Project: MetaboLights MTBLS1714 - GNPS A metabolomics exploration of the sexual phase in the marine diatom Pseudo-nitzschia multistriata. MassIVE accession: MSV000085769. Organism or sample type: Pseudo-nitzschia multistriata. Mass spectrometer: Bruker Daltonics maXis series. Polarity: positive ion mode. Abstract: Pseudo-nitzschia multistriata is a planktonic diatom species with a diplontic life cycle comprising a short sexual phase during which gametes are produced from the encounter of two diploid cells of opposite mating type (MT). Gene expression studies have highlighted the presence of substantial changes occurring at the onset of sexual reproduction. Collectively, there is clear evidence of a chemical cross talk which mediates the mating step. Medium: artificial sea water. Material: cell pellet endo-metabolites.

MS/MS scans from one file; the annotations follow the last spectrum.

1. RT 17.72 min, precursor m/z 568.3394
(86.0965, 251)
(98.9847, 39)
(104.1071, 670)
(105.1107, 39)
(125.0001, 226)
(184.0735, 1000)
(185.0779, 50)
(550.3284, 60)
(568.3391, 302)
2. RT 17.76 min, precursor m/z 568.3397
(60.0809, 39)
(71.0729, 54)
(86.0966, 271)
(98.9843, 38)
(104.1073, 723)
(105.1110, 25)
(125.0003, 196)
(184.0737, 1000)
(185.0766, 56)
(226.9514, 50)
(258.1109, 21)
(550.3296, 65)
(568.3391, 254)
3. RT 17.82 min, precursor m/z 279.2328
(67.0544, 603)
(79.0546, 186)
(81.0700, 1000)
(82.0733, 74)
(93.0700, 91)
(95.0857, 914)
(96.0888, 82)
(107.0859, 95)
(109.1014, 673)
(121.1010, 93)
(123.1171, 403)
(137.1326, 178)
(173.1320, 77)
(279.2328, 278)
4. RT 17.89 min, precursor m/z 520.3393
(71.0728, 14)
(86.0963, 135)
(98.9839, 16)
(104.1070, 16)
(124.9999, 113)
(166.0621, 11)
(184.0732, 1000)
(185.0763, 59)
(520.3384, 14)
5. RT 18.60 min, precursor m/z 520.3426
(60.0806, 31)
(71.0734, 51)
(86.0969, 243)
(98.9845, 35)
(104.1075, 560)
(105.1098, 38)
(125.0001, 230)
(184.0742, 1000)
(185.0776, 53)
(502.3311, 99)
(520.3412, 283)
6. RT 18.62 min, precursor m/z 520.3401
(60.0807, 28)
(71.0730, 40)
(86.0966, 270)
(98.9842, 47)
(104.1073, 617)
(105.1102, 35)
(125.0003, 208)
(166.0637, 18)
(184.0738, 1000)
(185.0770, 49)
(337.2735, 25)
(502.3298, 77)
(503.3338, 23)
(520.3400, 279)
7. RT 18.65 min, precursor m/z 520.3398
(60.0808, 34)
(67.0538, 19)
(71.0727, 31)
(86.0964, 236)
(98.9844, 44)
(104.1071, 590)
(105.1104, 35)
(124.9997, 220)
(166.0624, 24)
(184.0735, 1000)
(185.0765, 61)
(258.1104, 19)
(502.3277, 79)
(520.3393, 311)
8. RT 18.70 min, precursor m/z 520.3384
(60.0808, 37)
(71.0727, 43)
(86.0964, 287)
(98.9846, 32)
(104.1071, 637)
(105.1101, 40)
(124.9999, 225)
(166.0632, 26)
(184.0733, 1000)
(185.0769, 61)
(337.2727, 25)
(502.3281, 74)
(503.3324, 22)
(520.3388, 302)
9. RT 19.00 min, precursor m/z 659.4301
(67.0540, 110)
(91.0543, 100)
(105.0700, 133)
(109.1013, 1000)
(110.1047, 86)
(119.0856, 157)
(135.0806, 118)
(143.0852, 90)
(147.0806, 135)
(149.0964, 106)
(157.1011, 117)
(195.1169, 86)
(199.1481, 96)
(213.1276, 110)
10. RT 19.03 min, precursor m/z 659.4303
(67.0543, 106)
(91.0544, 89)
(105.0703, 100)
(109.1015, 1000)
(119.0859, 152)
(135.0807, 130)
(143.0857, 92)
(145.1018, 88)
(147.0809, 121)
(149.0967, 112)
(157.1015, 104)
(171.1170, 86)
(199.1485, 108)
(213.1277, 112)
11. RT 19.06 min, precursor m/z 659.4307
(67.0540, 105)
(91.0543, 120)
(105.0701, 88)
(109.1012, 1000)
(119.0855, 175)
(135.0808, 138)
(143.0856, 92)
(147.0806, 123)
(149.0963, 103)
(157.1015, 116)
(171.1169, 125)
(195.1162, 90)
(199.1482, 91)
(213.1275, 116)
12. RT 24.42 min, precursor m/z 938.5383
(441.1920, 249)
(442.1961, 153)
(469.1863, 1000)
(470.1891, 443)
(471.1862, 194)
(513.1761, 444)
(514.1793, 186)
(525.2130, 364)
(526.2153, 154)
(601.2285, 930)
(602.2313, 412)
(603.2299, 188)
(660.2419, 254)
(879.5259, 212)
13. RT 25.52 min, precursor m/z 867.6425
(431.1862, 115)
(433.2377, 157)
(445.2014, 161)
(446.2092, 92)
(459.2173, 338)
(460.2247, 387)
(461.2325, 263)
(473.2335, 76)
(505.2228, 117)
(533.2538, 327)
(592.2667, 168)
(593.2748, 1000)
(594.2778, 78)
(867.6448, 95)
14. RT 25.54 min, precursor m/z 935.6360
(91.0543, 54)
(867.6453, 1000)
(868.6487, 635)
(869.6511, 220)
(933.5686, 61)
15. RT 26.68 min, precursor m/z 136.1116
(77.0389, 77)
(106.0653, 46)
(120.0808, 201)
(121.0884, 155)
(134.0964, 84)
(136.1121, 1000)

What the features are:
1 (568.3394): Level 3: LPC 22:6 | C30H50NO7P | [M+H]+.
Assigned peaks: 86.0965 C5H12N+; 104.1071 C5H14NO+; 125.0001 C2H6O4P+; 184.0735 C5H15NO4P+; 550.3284 C30H49NO6P+ (H2O lost); 568.3391 precursor
2 (568.3397): Level 3: LPC 22:6 | C30H50NO7P | [M+H]+. Double-bond position and branching are not determined.
Assigned peaks: 86.0966 C5H12N+; 104.1073 C5H14NO+; 125.0003 C2H6O4P+; 184.0737 C5H15NO4P+; 550.3296 C30H49NO6P+ (H2O lost); 568.3391 precursor
3 (279.2328): The ion is C18H31O2+.
Assigned peaks: 67.0544 C5H7+; 79.0546 C6H7+; 81.0700 C6H9+; 93.0700 C7H9+; 95.0857 C7H11+; 107.0859 C8H11+; 109.1014 C8H13+; 121.1010 C9H13+; 123.1171 C9H15+; 137.1326 C10H17+; 279.2328 precursor
4 (520.3393): Lipid LPC 18:2 (C26H50NO7P, [M+H]+), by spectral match.
Assigned peaks: 86.0963 C5H12N+; 98.9839 H4O4P+; 104.1070 C5H14NO+; 124.9999 C2H6O4P+; 166.0621 C5H13NO3P+; 184.0732 C5H15NO4P+; 520.3384 precursor
5 (520.3426): lysophosphatidylcholine; LPC 18:2; C26H50NO7P; [M+H]+.
Assigned peaks: 86.0969 C5H12N+; 104.1075 C5H14NO+; 125.0001 C2H6O4P+; 184.0742 C5H15NO4P+; 502.3311 C26H49NO6P+ (H2O lost); 520.3412 precursor
6 (520.3401): [M+H]+ of LPC 18:2, C26H50NO7P (rule-based lipid annotation).
Assigned peaks: 86.0966 C5H12N+; 98.9842 H4O4P+; 104.1073 C5H14NO+; 125.0003 C2H6O4P+; 184.0738 C5H15NO4P+; 502.3298 C26H49NO6P+ (H2O lost); 520.3400 precursor
7 (520.3398): LPC 18:2, C26H50NO7P, [M+H]+; lysophosphatidylcholine by its class-specific fragments.
Assigned peaks: 86.0964 C5H12N+; 98.9844 H4O4P+; 104.1071 C5H14NO+; 124.9997 C2H6O4P+; 184.0735 C5H15NO4P+; 502.3277 C26H49NO6P+ (H2O lost); 520.3393 precursor
8 (520.3384): Fragments are those of a lysophosphatidylcholine. Mass fits LPC 18:2, C26H50NO7P, as [M+H]+. The chain is known only by its carbons and double bonds.
Assigned peaks: 86.0964 C5H12N+; 104.1071 C5H14NO+; 124.9999 C2H6O4P+; 184.0733 C5H15NO4P+; 502.3281 C26H49NO6P+ (H2O lost); 520.3388 precursor
9 (659.4301): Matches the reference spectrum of Fucoxanthin. Formula C42H58O6, ion [M+H]+, structure CC(=O)OC1CC(C)(C)C(=C=CC(C)=CC=CC(C)=CC=CC=C(C)C=CC=C(C)C(=O)CC23OC2(C)CC(O)CC3(C)C)C(C)(O)C1.
Assigned peaks: 67.0540 C5H7+; 91.0543 C7H7+; 105.0700 C8H9+; 109.1013 C8H13+; 119.0856 C9H11+; 135.0806 C9H11O+; 143.0852 C11H11+; 147.0806 C10H11O+; 149.0964 C10H13O+; 157.1011 C12H13+; 195.1169 C15H15+
10 (659.4303): Putatively Fucoxanthin (C42H58O6, [M+H]+): CC(=O)OC1CC(C)(C)C(=C=CC(C)=CC=CC(C)=CC=CC=C(C)C=CC=C(C)C(=O)CC23OC2(C)CC(O)CC3(C)C)C(C)(O)C1. Compound class: Prenol lipids.
Assigned peaks: 67.0543 C5H7+; 91.0544 C7H7+; 105.0703 C8H9+; 109.1015 C8H13+; 119.0859 C9H11+; 135.0807 C9H11O+; 143.0857 C11H11+; 145.1018 C11H13+; 147.0809 C10H11O+; 149.0967 C10H13O+; 157.1015 C12H13+; 171.1170 C13H15+; 199.1485 C15H19+; 213.1277 C15H17O+
11 (659.4307): Putatively Fucoxanthin (C42H58O6, [M+H]+): C(=CC(C)=CC=CC=C(C)C=CC=C(C)C=C=C1C(C)(C)CC(OC(C)=O)CC1(C)O)C=C(C)C(=O)CC12OC1(C)CC(O)CC2(C)C. (Prenol lipids).
Assigned peaks: 67.0540 C5H7+; 105.0701 C8H9+; 109.1012 C8H13+; 119.0855 C9H11+; 135.0808 C9H11O+; 143.0856 C11H11+; 147.0806 C10H11O+; 149.0963 C10H13O+; 157.1015 C12H13+; 171.1169 C13H15+; 195.1162 C15H15+; 199.1482 C15H19+; 213.1275 C15H17O+
12 (938.5383): Unknown.
13 (867.6425): No confident match or formula.
14 (935.6360): No annotation.
15 (136.1116): The ion is C9H14N+. (p = 1.00).
Assigned peaks: 77.0389 C6H5+ (C3H9N lost); 106.0653 C7H8N+ (C2H6 lost); 120.0808 C8H10N+ (CH4 lost); 121.0884 C8H11N+•; 136.1121 precursor
